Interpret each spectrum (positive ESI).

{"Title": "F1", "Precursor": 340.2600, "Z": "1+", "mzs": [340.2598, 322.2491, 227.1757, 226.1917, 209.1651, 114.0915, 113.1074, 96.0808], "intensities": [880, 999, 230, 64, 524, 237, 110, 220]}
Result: Composition C18H34N3O3+; not identified further. Class: Lactams. (p = 0.99). It comes off at 3.7 min.
Peaks: m/z 340.2598 precursor; m/z 322.2491 C18H32N3O2+ loss of H2O; m/z 227.1757 C12H23N2O2+; m/z 226.1917 C12H24N3O+; m/z 209.1651 C12H21N2O+; m/z 114.0915 C6H12NO+; m/z 113.1074 C6H13N2+; m/z 96.0808 C6H10N+

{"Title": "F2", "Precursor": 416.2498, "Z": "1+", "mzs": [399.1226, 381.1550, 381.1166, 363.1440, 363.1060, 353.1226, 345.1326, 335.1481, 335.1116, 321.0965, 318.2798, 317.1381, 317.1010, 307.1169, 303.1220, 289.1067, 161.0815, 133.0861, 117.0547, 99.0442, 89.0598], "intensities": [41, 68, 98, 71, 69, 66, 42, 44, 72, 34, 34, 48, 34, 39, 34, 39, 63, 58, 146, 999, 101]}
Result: C17H38NO10+; most likely C17H34O10 as [M+NH4]+. No structure assigned. (p = 0.97). It comes off at 4.0 min.
Peaks: m/z 161.0815 C7H13O4+; m/z 133.0861 C6H13O3+; m/z 117.0547 C5H9O3+; m/z 99.0442 C5H7O2+; m/z 89.0598 C4H9O2+

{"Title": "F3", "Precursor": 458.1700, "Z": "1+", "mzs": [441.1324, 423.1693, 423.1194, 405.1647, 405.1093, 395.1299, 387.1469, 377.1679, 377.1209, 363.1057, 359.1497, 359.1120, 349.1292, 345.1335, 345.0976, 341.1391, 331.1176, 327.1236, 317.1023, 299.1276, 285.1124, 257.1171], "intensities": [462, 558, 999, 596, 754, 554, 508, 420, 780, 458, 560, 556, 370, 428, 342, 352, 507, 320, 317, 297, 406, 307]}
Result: No annotation. It comes off at 4.1 min.

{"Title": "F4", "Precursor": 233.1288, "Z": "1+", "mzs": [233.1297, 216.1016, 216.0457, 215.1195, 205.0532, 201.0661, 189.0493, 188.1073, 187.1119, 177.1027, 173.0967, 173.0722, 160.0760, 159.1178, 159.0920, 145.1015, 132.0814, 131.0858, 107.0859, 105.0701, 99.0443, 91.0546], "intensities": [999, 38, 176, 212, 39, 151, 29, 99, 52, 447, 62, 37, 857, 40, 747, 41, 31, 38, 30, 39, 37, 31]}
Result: C13H17N2O2+; most likely C13H16N2O2 as [M+H]+. No structure assigned. (p = 0.95). It comes off at 4.5 min.
Peaks: m/z 233.1297 precursor; m/z 216.1016 C13H14NO2+ loss of NH3; m/z 188.1073 C12H14NO+ loss of CH3NO; m/z 177.1027 C10H13N2O+ loss of C3H4O; m/z 173.0967 C12H13O+ loss of CH4N2O; m/z 160.0760 C10H10NO+ loss of C3H7NO; m/z 159.1178 C12H15+ loss of CH2N2O2; m/z 159.0920 C10H11N2+ loss of C3H6O2; m/z 145.1015 C11H13+ loss of C2H4N2O2; m/z 131.0858 C10H11+; m/z 105.0701 C8H9+; m/z 99.0443 C5H7O2+
Candidates for C13H16N2O2 [M+H]+, with the chance of each: C3:0 Serotonin, CCC(=O)NCCc1c[nH]c2ccc(O)cc12 (in silico), p=0.10; other, p=0.90

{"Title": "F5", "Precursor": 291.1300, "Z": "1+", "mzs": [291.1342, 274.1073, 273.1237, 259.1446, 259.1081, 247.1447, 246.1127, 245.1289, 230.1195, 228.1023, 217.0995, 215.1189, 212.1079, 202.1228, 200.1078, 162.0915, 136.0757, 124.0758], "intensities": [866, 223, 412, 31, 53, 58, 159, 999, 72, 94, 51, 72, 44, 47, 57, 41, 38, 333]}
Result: No confident match or formula. It comes off at 3.9 min.

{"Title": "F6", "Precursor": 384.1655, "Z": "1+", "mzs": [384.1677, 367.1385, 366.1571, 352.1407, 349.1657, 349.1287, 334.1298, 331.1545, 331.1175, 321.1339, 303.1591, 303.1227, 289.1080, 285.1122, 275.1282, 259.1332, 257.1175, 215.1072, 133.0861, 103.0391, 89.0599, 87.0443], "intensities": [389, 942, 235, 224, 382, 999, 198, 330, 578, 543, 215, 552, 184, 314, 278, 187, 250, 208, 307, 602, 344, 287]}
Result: Composition C18H26NO8+; not identified further. (p = 1.00). It comes off at 4.3 min.
Peaks: m/z 384.1677 precursor; m/z 367.1385 C18H23O8+ loss of NH3; m/z 352.1407 C17H22NO7+ loss of CH4O; m/z 349.1287 C18H21O7+ loss of H2O + NH3; m/z 334.1298 C17H20NO6+ loss of CH6O2; m/z 331.1175 C18H19O6+ loss of 2 H2O + NH3; m/z 321.1339 C17H21O6+ loss of CH5NO2; m/z 303.1227 C17H19O5+ loss of CH7NO3; m/z 289.1080 C16H17O5+ loss of C2H9NO3; m/z 285.1122 C17H17O4+ loss of CH9NO4; m/z 275.1282 C16H19O4+; m/z 259.1332 C16H19O3+; m/z 257.1175 C16H17O3+; m/z 215.1072 C14H15O2+; m/z 133.0861 C6H13O3+; m/z 103.0391 C4H7O3+; m/z 89.0599 C4H9O2+; m/z 87.0443 C4H7O2+

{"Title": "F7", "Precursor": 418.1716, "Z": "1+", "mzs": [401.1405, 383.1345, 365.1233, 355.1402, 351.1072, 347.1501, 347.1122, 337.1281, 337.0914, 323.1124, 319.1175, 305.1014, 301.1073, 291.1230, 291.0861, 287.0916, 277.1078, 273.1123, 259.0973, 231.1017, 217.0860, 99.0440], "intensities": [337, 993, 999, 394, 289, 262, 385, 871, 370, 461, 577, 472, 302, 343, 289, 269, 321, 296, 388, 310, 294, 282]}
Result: C18H28NO10+; most likely C18H24O10 as [M+NH4]+. No structure assigned. (p = 0.94). It comes off at 3.8 min.
Peaks: m/z 383.1345 C18H23O9+ loss of H2O + NH3; m/z 365.1233 C18H21O8+ loss of 2 H2O + NH3; m/z 355.1402 C17H23O8+ loss of CH5NO2; m/z 351.1072 C17H19O8+ loss of CH9NO2; m/z 347.1122 C18H19O7+ loss of H9NO3; m/z 337.1281 C17H21O7+ loss of CH7NO3; m/z 337.0914 C16H17O8+ loss of C2H11NO2; m/z 323.1124 C16H19O7+ loss of C2H9NO3; m/z 319.1175 C17H19O6+ loss of CH9NO4; m/z 305.1014 C16H17O6+; m/z 301.1073 C17H17O5+; m/z 291.1230 C16H19O5+; m/z 291.0861 C15H15O6+; m/z 287.0916 C16H15O5+; m/z 277.1078 C15H17O5+; m/z 273.1123 C16H17O4+; m/z 259.0973 C15H15O4+; m/z 217.0860 C13H13O3+; m/z 99.0440 C5H7O2+

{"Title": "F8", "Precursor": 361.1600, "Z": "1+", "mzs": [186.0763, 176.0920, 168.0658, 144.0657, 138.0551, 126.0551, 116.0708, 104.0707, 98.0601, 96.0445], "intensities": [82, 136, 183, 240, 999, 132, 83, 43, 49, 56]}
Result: Tentative composition C15H25N2O8+. (p = 0.62). It comes off at 3.7 min.
Peaks: m/z 186.0763 C8H12NO4+; m/z 176.0920 C7H14NO4+; m/z 168.0658 C8H10NO3+; m/z 144.0657 C6H10NO3+; m/z 138.0551 C7H8NO2+; m/z 126.0551 C6H8NO2+; m/z 116.0708 C5H10NO2+; m/z 104.0707 C4H10NO2+; m/z 98.0601 C5H8NO+; m/z 96.0445 C5H6NO+
Candidates, with the chance of each: COC(=O)C(C)NC(=O)C(C)OC1C(O)C2COC(O2)C1NC(C)=O as [M+H]+ (in silico), p=0.09; COC(=O)C(C)NC(=O)C(C)OC1C(O)C(CO)OC(O)C1NC(C)=O as [M+H-H2O]+ (in silico), p=0.04; other, p=0.87

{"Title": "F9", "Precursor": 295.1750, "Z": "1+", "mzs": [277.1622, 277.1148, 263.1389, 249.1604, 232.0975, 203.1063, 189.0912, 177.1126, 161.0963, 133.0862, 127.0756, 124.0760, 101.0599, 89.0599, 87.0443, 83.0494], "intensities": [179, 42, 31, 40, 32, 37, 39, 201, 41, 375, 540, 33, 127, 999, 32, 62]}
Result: C13H27O7+; most likely C13H26O7 as [M+H]+. No structure assigned. (p = 0.88). It comes off at 4.1 min.
Peaks: m/z 177.1126 C8H17O4+; m/z 161.0963 C11H13O+; m/z 133.0862 C6H13O3+; m/z 127.0756 C7H11O2+; m/z 101.0599 C5H9O2+; m/z 89.0599 C4H9O2+; m/z 83.0494 C5H7O+

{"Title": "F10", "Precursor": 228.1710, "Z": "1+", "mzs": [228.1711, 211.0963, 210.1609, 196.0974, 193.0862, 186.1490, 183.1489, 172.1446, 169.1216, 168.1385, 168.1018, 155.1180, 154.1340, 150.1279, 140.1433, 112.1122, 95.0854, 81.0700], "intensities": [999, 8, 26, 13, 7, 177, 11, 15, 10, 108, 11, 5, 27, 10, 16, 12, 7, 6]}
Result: C11H22N3O2+; most likely C11H21N3O2 as [M+H]+. No structure assigned. (p = 0.85). It comes off at 4.0 min.
Peaks: m/z 228.1711 precursor; m/z 210.1609 C11H20N3O+ loss of H2O; m/z 186.1490 C10H20NO2+ loss of CH2N2; m/z 183.1489 C10H19N2O+ loss of CH3NO; m/z 172.1446 C8H18N3O+ loss of C3H4O; m/z 169.1216 C10H17O2+ loss of CH5N3; m/z 168.1385 C10H18NO+ loss of CH4N2O; m/z 168.1018 C9H14NO2+ loss of C2H8N2; m/z 154.1340 C8H16N3+ loss of C3H6O2; m/z 150.1279 C10H16N+ loss of CH6N2O2; m/z 140.1433 C9H18N+ loss of C2H4N2O2; m/z 112.1122 C7H14N+

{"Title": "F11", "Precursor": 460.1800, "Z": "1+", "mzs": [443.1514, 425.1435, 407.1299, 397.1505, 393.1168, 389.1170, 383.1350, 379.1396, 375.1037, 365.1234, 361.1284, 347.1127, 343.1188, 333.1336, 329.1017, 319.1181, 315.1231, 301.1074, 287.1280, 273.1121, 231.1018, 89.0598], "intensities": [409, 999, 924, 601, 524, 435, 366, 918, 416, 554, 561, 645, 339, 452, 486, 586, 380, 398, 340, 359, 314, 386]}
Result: Composition C20H30NO11+; not identified further. (p = 0.99). It comes off at 4.4 min.
Peaks: m/z 425.1435 C20H25O10+ loss of H2O + NH3; m/z 397.1505 C19H25O9+ loss of CH5NO2; m/z 383.1350 C18H23O9+ loss of C2H7NO2; m/z 379.1396 C19H23O8+ loss of CH7NO3; m/z 365.1234 C18H21O8+ loss of C2H9NO3; m/z 361.1284 C19H21O7+ loss of CH9NO4; m/z 347.1127 C18H19O7+; m/z 343.1188 C19H19O6+; m/z 333.1336 C18H21O6+; m/z 329.1017 C18H17O6+; m/z 319.1181 C17H19O6+; m/z 315.1231 C18H19O5+; m/z 301.1074 C17H17O5+; m/z 287.1280 C17H19O4+; m/z 231.1018 C14H15O3+; m/z 89.0598 C4H9O2+

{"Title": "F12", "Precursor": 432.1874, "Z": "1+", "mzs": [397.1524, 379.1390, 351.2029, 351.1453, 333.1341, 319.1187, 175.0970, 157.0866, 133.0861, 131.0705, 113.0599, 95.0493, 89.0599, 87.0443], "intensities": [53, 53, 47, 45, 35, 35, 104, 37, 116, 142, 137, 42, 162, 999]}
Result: Tentative composition C19H30NO10+. Another ion of the same compound would help confirm this. (p = 0.57). It comes off at 4.5 min.
Peaks: m/z 379.1390 C19H23O8+ loss of 2 H2O + NH3; m/z 351.1453 C18H23O7+ loss of CH7NO3; m/z 175.0970 C8H15O4+; m/z 133.0861 C6H13O3+; m/z 131.0705 C6H11O3+; m/z 113.0599 C6H9O2+; m/z 95.0493 C6H7O+; m/z 89.0599 C4H9O2+; m/z 87.0443 C4H7O2+

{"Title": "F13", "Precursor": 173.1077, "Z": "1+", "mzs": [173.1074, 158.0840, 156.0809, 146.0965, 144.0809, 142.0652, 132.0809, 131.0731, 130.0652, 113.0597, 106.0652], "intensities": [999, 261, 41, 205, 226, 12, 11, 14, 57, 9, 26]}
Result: Composition C11H13N2+; not identified further. (p = 1.00). It comes off at 4.1 min.
Peaks: m/z 173.1074 precursor; m/z 158.0840 C10H10N2+•; m/z 156.0809 C11H10N+ loss of NH3; m/z 146.0965 C10H12N+ loss of HCN; m/z 144.0809 C10H10N+ loss of CH3N; m/z 142.0652 C10H8N+ loss of CH5N; m/z 132.0809 C9H10N+ loss of C2H3N; m/z 130.0652 C9H8N+ loss of C2H5N; m/z 106.0652 C7H8N+ loss of C4H5N

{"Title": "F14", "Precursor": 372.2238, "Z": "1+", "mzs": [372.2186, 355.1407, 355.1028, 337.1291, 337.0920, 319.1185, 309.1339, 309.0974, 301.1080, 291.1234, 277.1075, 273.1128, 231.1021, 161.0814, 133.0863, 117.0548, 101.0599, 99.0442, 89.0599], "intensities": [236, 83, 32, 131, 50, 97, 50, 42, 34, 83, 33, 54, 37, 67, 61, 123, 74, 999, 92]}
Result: C15H34NO9+; most likely C15H30O9 as [M+NH4]+. No structure assigned. Class: Carboxylic acids and derivatives. (p = 0.98). It comes off at 3.7 min.
Peaks: m/z 161.0814 C7H13O4+; m/z 133.0863 C6H13O3+; m/z 117.0548 C5H9O3+; m/z 101.0599 C5H9O2+; m/z 99.0442 C5H7O2+; m/z 89.0599 C4H9O2+

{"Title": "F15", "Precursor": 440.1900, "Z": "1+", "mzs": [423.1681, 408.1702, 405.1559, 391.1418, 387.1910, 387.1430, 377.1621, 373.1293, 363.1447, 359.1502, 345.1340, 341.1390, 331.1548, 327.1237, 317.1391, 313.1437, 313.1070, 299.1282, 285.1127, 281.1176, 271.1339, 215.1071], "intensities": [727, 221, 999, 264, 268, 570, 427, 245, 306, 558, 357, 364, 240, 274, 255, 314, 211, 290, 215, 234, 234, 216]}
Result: C21H30NO9+; most likely C21H26O9 as [M+NH4]+. No structure assigned. (p = 0.92). It comes off at 5.1 min.
Peaks: m/z 405.1559 C21H25O8+ loss of H2O + NH3; m/z 387.1430 C21H23O7+ loss of 2 H2O + NH3; m/z 373.1293 C20H21O7+ loss of CH9NO2; m/z 363.1447 C19H23O7+ loss of C2H7NO2; m/z 359.1502 C20H23O6+ loss of CH7NO3; m/z 345.1340 C19H21O6+ loss of C2H9NO3; m/z 341.1390 C20H21O5+ loss of CH9NO4; m/z 331.1548 C19H23O5+; m/z 327.1237 C19H19O5+; m/z 317.1391 C18H21O5+; m/z 313.1437 C19H21O4+; m/z 313.1070 C18H17O5+; m/z 299.1282 C18H19O4+; m/z 281.1176 C18H17O3+; m/z 271.1339 C17H19O3+; m/z 215.1071 C14H15O2+

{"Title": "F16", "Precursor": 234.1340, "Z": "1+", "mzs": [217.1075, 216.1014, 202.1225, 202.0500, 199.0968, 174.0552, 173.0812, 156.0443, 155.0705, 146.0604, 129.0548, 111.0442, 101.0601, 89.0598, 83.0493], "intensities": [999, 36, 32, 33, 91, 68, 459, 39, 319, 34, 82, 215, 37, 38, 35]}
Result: Composition C10H20NO5+; not identified further. (p = 1.00). It comes off at 4.6 min.
Peaks: m/z 217.1075 C10H17O5+ loss of NH3; m/z 199.0968 C10H15O4+ loss of H2O + NH3; m/z 173.0812 C8H13O4+ loss of C2H7NO; m/z 155.0705 C8H11O3+ loss of C2H9NO2; m/z 129.0548 C6H9O3+; m/z 111.0442 C6H7O2+

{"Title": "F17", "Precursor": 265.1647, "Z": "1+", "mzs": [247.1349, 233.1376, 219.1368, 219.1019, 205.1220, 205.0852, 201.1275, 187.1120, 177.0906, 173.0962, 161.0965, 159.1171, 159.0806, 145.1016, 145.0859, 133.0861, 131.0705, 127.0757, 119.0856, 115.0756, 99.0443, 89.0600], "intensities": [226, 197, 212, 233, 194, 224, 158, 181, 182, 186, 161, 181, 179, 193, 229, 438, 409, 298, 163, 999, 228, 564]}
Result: Composition C12H25O6+; not identified further. (p = 1.00). It comes off at 5.0 min.
Peaks: m/z 233.1376 C11H21O5+ loss of CH4O; m/z 177.0906 C11H13O2+ loss of CH12O4; m/z 161.0965 C11H13O+; m/z 145.1016 C11H13+; m/z 145.0859 C7H13O3+; m/z 133.0861 C6H13O3+; m/z 131.0705 C6H11O3+; m/z 127.0757 C7H11O2+; m/z 119.0856 C9H11+; m/z 115.0756 C6H11O2+; m/z 99.0443 C5H7O2+; m/z 89.0600 C4H9O2+

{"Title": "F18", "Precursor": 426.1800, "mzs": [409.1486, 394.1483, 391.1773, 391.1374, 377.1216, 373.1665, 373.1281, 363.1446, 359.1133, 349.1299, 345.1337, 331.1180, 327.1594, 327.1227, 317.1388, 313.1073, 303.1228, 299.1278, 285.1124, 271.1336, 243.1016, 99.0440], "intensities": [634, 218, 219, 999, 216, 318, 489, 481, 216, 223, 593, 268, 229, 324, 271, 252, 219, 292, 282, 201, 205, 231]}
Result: Not annotated. It comes off at 4.7 min.

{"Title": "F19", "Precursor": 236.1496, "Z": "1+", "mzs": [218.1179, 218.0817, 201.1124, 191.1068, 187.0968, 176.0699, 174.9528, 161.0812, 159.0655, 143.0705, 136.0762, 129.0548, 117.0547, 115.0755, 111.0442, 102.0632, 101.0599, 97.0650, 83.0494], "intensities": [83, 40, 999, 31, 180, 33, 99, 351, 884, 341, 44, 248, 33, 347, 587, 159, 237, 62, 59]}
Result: C10H22NO5+; most likely C10H18O5 as [M+NH4]+. No structure assigned. (p = 0.98). It comes off at 5.1 min.
Peaks: m/z 201.1124 C10H17O4+ loss of H2O + NH3; m/z 187.0968 C9H15O4+ loss of CH7NO; m/z 161.0812 C7H13O4+ loss of C3H9NO; m/z 159.0655 C7H11O4+ loss of C3H11NO; m/z 143.0705 C7H11O3+ loss of C3H11NO2; m/z 129.0548 C6H9O3+; m/z 115.0755 C6H11O2+; m/z 111.0442 C6H7O2+; m/z 101.0599 C5H9O2+; m/z 97.0650 C6H9O+; m/z 83.0494 C5H7O+
Candidates for C10H18O5 [M+NH4]+, with the chance of each: 6-O-(3-hydroxypropyl) 1-O-methyl hexanedioate, COC(=O)CCCCC(=O)OCCCO, p=0.08; 7-(3-hydroxypropoxy)-7-oxoheptanoic acid, O=C(O)CCCCCC(=O)OCCCO (in silico), p=0.05; other, p=0.87

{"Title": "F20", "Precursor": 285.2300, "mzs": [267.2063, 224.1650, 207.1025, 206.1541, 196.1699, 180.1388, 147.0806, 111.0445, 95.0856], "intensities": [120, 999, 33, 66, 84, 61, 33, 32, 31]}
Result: Unknown. It comes off at 4.9 min.

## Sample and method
Source given for the study: environmental samples
Acquired on: Q Exactive
This injection: extract: solid-phase extraction (PPL); setting: coral reef, Moorea; material: reef seawater dissolved organic matter (PPL extract)
Title: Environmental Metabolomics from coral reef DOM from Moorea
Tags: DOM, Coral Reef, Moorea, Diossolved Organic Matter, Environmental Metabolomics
